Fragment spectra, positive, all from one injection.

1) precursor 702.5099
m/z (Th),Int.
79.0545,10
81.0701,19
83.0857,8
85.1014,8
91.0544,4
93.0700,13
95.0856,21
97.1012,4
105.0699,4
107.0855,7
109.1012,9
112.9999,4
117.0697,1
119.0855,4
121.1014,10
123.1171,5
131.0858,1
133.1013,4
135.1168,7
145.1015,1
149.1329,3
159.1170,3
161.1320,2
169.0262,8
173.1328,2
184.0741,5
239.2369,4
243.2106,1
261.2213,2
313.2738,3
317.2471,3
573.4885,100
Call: Ion formula C38H73NO8P+; adduct and structure open. Likely class: Glycerophospholipids. Eluted at 5.0 min.
Peaks:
79.0545 C6H7+
81.0701 C6H9+
83.0857 C6H11+
85.1014 C6H13+
91.0544 C7H7+
93.0700 C7H9+
95.0856 C7H11+
97.1012 C7H13+
107.0855 C8H11+
109.1012 C8H13+
119.0855 C9H11+
121.1014 C9H13+
123.1171 C9H15+
135.1168 C10H15+
169.0262 C4H10O5P+
184.0741 C5H15NO4P+
573.4885 C37H65O4+

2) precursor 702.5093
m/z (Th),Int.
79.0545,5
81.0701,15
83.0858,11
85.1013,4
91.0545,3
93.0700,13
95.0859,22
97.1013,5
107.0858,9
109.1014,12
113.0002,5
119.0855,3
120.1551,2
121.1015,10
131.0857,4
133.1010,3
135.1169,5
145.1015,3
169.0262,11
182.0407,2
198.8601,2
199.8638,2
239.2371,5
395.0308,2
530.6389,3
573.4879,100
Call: Ion formula C38H73NO8P+; adduct and structure open. Likely class: Glycerophospholipids. Eluted at 4.9 min.
Peaks:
79.0545 C6H7+
81.0701 C6H9+
83.0858 C6H11+
93.0700 C7H9+
95.0859 C7H11+
97.1013 C7H13+
107.0858 C8H11+
109.1014 C8H13+
113.0002 CH6O4P+
121.1015 C9H13+
135.1169 C10H15+
169.0262 C4H10O5P+
239.2371 C16H31O+
573.4879 C37H65O4+

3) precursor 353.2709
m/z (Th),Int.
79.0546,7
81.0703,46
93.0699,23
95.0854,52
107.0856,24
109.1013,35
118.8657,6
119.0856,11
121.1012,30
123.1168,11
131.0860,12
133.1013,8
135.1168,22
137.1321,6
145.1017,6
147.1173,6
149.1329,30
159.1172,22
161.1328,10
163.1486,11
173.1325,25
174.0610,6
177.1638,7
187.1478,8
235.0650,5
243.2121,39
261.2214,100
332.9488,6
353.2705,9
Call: Ion formula C21H37O4+; adduct and structure open. Likely class: Fatty Acyls. Eluted at 4.8 min.
Peaks:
79.0546 C6H7+
81.0703 C6H9+
93.0699 C7H9+
95.0854 C7H11+
107.0856 C8H11+
109.1013 C8H13+
119.0856 C9H11+
121.1012 C9H13+
123.1168 C9H15+
131.0860 C10H11+
133.1013 C10H13+
135.1168 C10H15+
137.1321 C10H17+
145.1017 C11H13+
147.1173 C11H15+
149.1329 C11H17+
159.1172 C12H15+
161.1328 C12H17+
163.1486 C12H19+
173.1325 C13H17+
177.1638 C13H21+
187.1478 C14H19+
261.2214 C18H29O+ (loss of C3H8O3)
353.2705 C21H37O4+ precursor

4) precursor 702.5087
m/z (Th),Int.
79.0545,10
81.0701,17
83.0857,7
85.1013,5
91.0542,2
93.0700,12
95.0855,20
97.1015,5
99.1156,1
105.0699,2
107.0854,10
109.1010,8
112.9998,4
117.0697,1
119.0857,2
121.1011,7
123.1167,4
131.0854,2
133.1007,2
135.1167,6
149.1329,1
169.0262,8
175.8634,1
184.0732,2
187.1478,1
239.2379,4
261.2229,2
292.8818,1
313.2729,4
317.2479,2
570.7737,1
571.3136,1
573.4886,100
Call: Ion formula C38H73NO8P+; adduct and structure open. Likely class: Glycerophospholipids. Eluted at 5.0 min.
Peaks:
79.0545 C6H7+
81.0701 C6H9+
83.0857 C6H11+
85.1013 C6H13+
93.0700 C7H9+
95.0855 C7H11+
97.1015 C7H13+
107.0854 C8H11+
109.1010 C8H13+
112.9998 CH6O4P+
121.1011 C9H13+
123.1167 C9H15+
135.1167 C10H15+
169.0262 C4H10O5P+
573.4886 C37H65O4+

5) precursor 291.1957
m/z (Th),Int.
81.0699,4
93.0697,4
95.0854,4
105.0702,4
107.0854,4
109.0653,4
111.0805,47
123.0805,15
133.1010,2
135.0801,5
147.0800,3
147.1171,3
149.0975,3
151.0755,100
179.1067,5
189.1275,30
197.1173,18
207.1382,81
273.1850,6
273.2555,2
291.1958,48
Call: Ion formula C18H27O3+; adduct and structure open. Eluted at 4.2 min.
Peaks:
81.0699 C6H9+
93.0697 C7H9+
95.0854 C7H11+
105.0702 C8H9+
107.0854 C8H11+
111.0805 C7H11O+
123.0805 C8H11O+
135.0801 C9H11O+
151.0755 C9H11O2+
179.1067 C11H15O2+
189.1275 C13H17O+
197.1173 C11H17O3+ (loss of C7H10)
207.1382 C13H19O2+ (loss of C5H8O)
273.1850 C18H25O2+ (loss of H2O)
291.1958 C18H27O3+ precursor

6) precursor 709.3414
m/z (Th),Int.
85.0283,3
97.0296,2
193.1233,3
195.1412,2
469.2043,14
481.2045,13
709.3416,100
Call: Unassigned. Eluted at 4.1 min.

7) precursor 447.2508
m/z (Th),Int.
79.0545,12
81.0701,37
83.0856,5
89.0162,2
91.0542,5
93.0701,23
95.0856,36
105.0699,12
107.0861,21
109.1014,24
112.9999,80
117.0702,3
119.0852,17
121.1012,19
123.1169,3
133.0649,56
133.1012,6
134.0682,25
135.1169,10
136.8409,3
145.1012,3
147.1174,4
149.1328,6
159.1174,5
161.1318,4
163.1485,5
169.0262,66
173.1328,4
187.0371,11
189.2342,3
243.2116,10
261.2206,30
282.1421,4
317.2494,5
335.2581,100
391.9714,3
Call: Ion C22H40O7P+, likely [M+H]+ of C22H39O7P; structure open. Likely class: Glycerophospholipids. Eluted at 5.1 min.
Possible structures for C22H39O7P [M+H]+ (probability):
CCC=CCC=CCC=CCCCCCCCC(=O)OCC(O)COP(=O)(O)OC (in silico) 0.11
CCC=CCC=CCC=CCCCCCCCC(=O)OC(CO)COP(=O)(O)OC (in silico) 0.04
not listed 0.85
Peaks:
79.0545 C6H7+
81.0701 C6H9+
83.0856 C6H11+
91.0542 C7H7+
93.0701 C7H9+
95.0856 C7H11+
105.0699 C8H9+
107.0861 C8H11+
109.1014 C8H13+
112.9999 CH6O4P+
119.0852 C9H11+
121.1012 C9H13+
133.0649 C9H9O+
133.1012 C10H13+
135.1169 C10H15+
149.1328 C11H17+
159.1174 C12H15+
163.1485 C12H19+
169.0262 C4H10O5P+
187.0371 C4H12O6P+
243.2116 C18H27+
261.2206 C18H29O+
335.2581 C21H35O3+

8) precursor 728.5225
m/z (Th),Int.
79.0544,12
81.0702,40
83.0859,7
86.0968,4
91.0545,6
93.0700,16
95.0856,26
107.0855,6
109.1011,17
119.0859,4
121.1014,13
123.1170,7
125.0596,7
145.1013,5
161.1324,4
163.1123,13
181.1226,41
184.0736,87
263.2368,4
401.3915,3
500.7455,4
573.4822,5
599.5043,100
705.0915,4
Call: Fragments are those of a phosphatidylcholine. Mass fits PC 32:3, C40H74NO8P, as [M+H]+. Sum composition; the individual chains are not resolved. Eluted at 5.1 min.
Peaks:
79.0544 C6H7+
81.0702 C6H9+
83.0859 C6H11+
86.0968 C5H12N+
91.0545 C7H7+
93.0700 C7H9+
95.0856 C7H11+
107.0855 C8H11+
109.1011 C8H13+
119.0859 C9H11+
121.1014 C9H13+
123.1170 C9H15+
125.0596 C7H9O2+
145.1013 C11H13+
163.1123 C11H15O+
181.1226 C11H17O2+
184.0736 C5H15NO4P+
263.2368 C18H31O+
599.5043 C39H67O4+

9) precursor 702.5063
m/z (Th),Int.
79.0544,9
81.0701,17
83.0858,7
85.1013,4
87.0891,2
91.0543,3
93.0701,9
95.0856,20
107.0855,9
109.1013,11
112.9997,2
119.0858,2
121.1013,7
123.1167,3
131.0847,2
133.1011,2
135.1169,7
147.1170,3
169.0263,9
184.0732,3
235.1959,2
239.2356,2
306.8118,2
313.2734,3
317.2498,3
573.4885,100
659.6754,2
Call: Ion formula C38H73NO8P+; adduct and structure open. Likely class: Glycerophospholipids. Eluted at 4.9 min.
Peaks:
79.0544 C6H7+
81.0701 C6H9+
83.0858 C6H11+
93.0701 C7H9+
95.0856 C7H11+
107.0855 C8H11+
109.1013 C8H13+
121.1013 C9H13+
135.1169 C10H15+
169.0263 C4H10O5P+
573.4885 C37H65O4+

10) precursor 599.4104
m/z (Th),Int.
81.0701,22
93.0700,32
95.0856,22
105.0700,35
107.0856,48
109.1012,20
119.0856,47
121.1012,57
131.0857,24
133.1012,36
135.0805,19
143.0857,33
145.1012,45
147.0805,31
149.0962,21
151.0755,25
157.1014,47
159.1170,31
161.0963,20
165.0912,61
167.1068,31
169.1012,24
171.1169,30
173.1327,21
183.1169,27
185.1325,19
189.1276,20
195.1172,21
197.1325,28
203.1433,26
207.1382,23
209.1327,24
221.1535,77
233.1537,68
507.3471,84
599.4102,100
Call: Ion formula C40H55O4+; adduct and structure open. Likely class: Prenol lipids. Eluted at 5.1 min.
Peaks:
81.0701 C6H9+
93.0700 C7H9+
95.0856 C7H11+
105.0700 C8H9+
107.0856 C8H11+
109.1012 C8H13+
119.0856 C9H11+
121.1012 C9H13+
131.0857 C10H11+
133.1012 C10H13+
135.0805 C9H11O+
143.0857 C11H11+
145.1012 C11H13+
147.0805 C10H11O+
149.0962 C10H13O+
151.0755 C9H11O2+
157.1014 C12H13+
159.1170 C12H15+
161.0963 C11H13O+
165.0912 C10H13O2+
167.1068 C10H15O2+
169.1012 C13H13+
171.1169 C13H15+
173.1327 C13H17+
183.1169 C14H15+
185.1325 C14H17+
189.1276 C13H17O+
195.1172 C15H15+
197.1325 C15H17+
203.1433 C14H19O+
207.1382 C13H19O2+
209.1327 C16H17+
221.1535 C14H21O2+
233.1537 C15H21O2+
507.3471 C33H47O4+ (loss of C7H8)
599.4102 C40H55O4+ precursor

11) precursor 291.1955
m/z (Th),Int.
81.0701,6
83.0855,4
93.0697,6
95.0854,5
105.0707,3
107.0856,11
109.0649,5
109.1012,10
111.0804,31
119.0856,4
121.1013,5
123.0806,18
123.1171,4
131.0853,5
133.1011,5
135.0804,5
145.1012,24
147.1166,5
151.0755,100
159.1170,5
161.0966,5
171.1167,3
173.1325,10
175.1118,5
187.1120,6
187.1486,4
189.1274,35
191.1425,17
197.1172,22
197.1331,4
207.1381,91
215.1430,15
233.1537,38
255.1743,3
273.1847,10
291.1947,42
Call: Ion formula C18H27O3+; adduct and structure open. Eluted at 4.0 min.
Peaks:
81.0701 C6H9+
93.0697 C7H9+
95.0854 C7H11+
107.0856 C8H11+
109.0649 C7H9O+
109.1012 C8H13+
111.0804 C7H11O+
119.0856 C9H11+
121.1013 C9H13+
123.0806 C8H11O+
131.0853 C10H11+
133.1011 C10H13+
135.0804 C9H11O+
145.1012 C11H13+
147.1166 C11H15+
151.0755 C9H11O2+
159.1170 C12H15+
161.0966 C11H13O+
173.1325 C13H17+
175.1118 C12H15O+
187.1120 C13H15O+
189.1274 C13H17O+
191.1425 C13H19O+
197.1172 C11H17O3+ (loss of C7H10)
207.1381 C13H19O2+ (loss of C5H8O)
215.1430 C15H19O+ (loss of C3H8O2)
233.1537 C15H21O2+ (loss of C3H6O)
273.1847 C18H25O2+ (loss of H2O)
291.1947 C18H27O3+ precursor

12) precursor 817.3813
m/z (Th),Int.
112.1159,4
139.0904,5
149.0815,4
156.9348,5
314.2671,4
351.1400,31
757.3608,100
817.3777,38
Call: Not annotated. Eluted at 4.3 min.

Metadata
Source: Cucumis melo
MS platform: Q Exactive
Treatment: Bacillus FZB42
Material: leaf 6
Project: bacterized plants
Tags: Bacterized plants
MassIVE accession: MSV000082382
